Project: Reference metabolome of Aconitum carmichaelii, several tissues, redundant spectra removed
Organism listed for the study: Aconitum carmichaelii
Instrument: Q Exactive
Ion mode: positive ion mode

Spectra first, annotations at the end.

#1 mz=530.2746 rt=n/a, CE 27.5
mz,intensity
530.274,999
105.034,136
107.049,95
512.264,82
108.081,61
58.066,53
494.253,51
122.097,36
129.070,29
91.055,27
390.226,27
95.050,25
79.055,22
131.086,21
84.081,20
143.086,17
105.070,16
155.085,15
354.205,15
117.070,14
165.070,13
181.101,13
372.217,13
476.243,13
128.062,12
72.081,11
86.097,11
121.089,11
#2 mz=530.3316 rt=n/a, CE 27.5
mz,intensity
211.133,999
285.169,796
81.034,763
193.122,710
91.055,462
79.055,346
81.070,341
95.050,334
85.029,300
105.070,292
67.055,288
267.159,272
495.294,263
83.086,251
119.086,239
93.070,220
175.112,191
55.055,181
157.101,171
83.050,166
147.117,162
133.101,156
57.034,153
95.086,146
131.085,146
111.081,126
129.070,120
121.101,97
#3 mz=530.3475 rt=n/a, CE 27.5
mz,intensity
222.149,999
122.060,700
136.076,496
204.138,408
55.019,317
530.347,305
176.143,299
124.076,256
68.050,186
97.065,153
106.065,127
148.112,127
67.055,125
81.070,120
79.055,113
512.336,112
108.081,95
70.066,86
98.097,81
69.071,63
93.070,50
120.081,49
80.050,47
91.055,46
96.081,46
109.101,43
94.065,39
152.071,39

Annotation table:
1 (530.2746): The ion is C29H40NO8+. Likely class: Prenol lipids. Confidence 1.00.
Annotated peaks: 530.274: precursor; 512.264: C29H38NO7+; 494.253: C29H36NO6+; 476.243: C29H34NO5+; 390.226: C22H32NO5+; 372.217: C22H30NO4+; 354.205: C22H28NO3+; 181.101: C14H13+; 165.070: C13H9+; 155.085: C12H11+; 143.086: C11H11+; 131.086: C10H11+; 129.070: C10H9+; 122.097: C8H12N+; 117.070: C9H9+; 108.081: C7H10N+; 107.049: C7H7O+; 105.070: C8H9+; 105.034: C7H5O+; 95.050: C6H7O+; 91.055: C7H7+; 86.097: C5H12N+; 84.081: C5H10N+; 79.055: C6H7+; 72.081: C4H10N+; 58.066: C3H8N+
2 (530.3316): C27H48NO9+; most likely C27H44O9 as [M+NH4]+. No structure assigned.
Annotated peaks: 495.294: C27H43O8+; 285.169: C15H25O5+; 267.159: C15H23O4+; 211.133: C12H19O3+; 193.122: C12H17O2+; 175.112: C12H15O+; 157.101: C12H13+; 147.117: C11H15+; 133.101: C10H13+; 131.085: C10H11+; 129.070: C10H9+; 121.101: C9H13+; 119.086: C9H11+; 111.081: C7H11O+; 105.070: C8H9+; 95.086: C7H11+; 95.050: C6H7O+; 93.070: C7H9+; 91.055: C7H7+; 85.029: C4H5O2+; 83.086: C6H11+; 83.050: C5H7O+; 81.070: C6H9+; 81.034: C5H5O+; 79.055: C6H7+; 67.055: C5H7+; 57.034: C3H5O+; 55.055: C4H7+
3 (530.3475): Ion formula probably C31H48NO6+. Confidence 0.87.
Annotated peaks: 530.347: precursor; 512.336: C31H46NO5+; 222.149: C13H20NO2+; 204.138: C13H18NO+; 176.143: C12H18N+; 148.112: C10H14N+; 136.076: C8H10NO+; 124.076: C7H10NO+; 122.060: C7H8NO+; 120.081: C8H10N+; 109.101: C8H13+; 108.081: C7H10N+; 106.065: C7H8N+; 98.097: C6H12N+; 97.065: C6H9O+; 96.081: C6H10N+; 93.070: C7H9+; 91.055: C7H7+; 81.070: C6H9+; 80.050: C5H6N+; 79.055: C6H7+; 70.066: C4H8N+; 69.071: C5H9+; 68.050: C4H6N+; 67.055: C5H7+; 55.019: C3H3O+
